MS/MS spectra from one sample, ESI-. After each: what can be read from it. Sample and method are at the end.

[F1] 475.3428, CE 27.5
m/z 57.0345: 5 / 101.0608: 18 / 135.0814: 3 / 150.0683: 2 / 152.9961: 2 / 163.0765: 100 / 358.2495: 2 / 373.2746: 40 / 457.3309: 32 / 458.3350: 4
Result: Likely formula C29H48O5 ([M-H]-, ion C29H47O5-). Class: Prenol lipids. Confidence 0.97.
Assigned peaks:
57.0345 C3H5O-
101.0608 C5H9O2-
163.0765 C10H11O2-
373.2746 C24H37O3- (C5H10O2 lost)
Chance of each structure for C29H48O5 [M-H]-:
Cc1c(C)c2c(c(C)c1O)CCC(C)(CCCC(C)CCCC(C)(O)CCC(=O)C(C)(C)O)O2 (in silico), p=0.04
CC1=C(C)C(=O)C(CCC(C)(O)CCCC(C)CCCC(C)CCCC(C)C(=O)O)=C(C)C1=O, p=0.03
Cc1c(C)c2c(c(C)c1O)CCC(C)(CCCC(C)CCCC(C)C(O)CC(=O)C(C)(C)O)O2 (in silico), p=0.03
not listed, p=0.90

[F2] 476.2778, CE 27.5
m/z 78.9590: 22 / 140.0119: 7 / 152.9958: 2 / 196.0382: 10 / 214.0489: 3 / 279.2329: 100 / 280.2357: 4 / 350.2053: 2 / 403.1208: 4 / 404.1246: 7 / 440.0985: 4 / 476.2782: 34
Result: LPE 18:2, C23H44NO7P, [M-H]-; lysophosphatidylethanolamine by its class-specific fragments. Double-bond position and branching are not determined.
Assigned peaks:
78.9590 O3P-
140.0119 C2H7NO4P-
196.0382 C5H11NO5P-
279.2329 C18H31O2- (C5H12NO5P lost)
476.2782 C23H43NO7P- (precursor)

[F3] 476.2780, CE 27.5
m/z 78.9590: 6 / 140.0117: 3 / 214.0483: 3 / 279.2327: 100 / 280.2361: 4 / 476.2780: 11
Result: [M-H]- of LPE 18:2, C23H44NO7P (rule-based lipid annotation). Double-bond position and branching are not determined.
Assigned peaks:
78.9590 O3P-
279.2327 C18H31O2- (C5H12NO5P lost)
476.2780 C23H43NO7P- (precursor)

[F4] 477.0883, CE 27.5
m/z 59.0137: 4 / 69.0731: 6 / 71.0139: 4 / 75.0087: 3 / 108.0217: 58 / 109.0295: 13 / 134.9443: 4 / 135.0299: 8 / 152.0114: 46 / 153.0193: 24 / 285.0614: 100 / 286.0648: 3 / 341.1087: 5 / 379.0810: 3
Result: C18H21O15- fits the precursor and fragments; [M-H]- of C18H22O15. Structure not assigned.
Assigned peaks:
59.0137 C2H3O2-
108.0217 C6H4O2-•
109.0295 C6H5O2-
135.0299 C4H7O5-
152.0114 C7H4O4-•
153.0193 C7H5O4-
285.0614 C12H13O8- (C6H8O7 lost)

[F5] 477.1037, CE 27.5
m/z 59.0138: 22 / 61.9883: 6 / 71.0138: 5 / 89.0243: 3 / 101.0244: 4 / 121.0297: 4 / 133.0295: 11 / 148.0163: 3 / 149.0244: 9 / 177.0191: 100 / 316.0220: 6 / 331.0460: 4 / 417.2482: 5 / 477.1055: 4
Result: Likely formula C22H22O12 ([M-H]-, ion C22H21O12-). Confidence 0.86.
Assigned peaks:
59.0138 C2H3O2-
71.0138 C3H3O2-
101.0244 C4H5O3-
121.0297 C7H5O2-
133.0295 C8H5O2-
149.0244 C8H5O3-
177.0191 C9H5O4-
331.0460 C16H11O8- (C6H10O4 lost)
477.1055 C22H21O12- (precursor)

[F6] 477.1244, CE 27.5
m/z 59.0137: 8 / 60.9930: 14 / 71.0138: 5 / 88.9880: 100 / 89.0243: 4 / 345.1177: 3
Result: Composition C19H25O14-; not identified further. Class: Prenol lipids. Confidence 0.99.
Assigned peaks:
59.0137 C2H3O2-
60.9930 CHO3-
71.0138 C3H3O2-
88.9880 C2HO4-

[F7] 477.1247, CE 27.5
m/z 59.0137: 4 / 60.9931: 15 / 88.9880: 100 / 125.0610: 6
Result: Composition C19H25O14-; not identified further. Class: Prenol lipids. Confidence 0.99.
Assigned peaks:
59.0137 C2H3O2-
60.9931 CHO3-
88.9880 C2HO4-
125.0610 C7H9O2-

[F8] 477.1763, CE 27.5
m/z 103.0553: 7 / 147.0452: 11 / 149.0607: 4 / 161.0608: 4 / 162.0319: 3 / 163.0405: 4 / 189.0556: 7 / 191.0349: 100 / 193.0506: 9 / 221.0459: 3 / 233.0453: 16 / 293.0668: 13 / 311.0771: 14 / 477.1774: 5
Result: Likely formula C24H30O10 ([M-H]-, ion C24H29O10-). Confidence 0.99.
Assigned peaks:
103.0553 C8H7-
147.0452 C9H7O2-
163.0405 C9H7O3-
189.0556 C11H9O3-
191.0349 C10H7O4-
193.0506 C10H9O4-
233.0453 C12H9O5-
293.0668 C14H13O7- (C10H16O3 lost)
311.0771 C14H15O8- (C10H14O2 lost)
477.1774 C24H29O10- (precursor)

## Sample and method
Species named by the depositors: Ardisia japonica
Acquired on: Q Exactive
Data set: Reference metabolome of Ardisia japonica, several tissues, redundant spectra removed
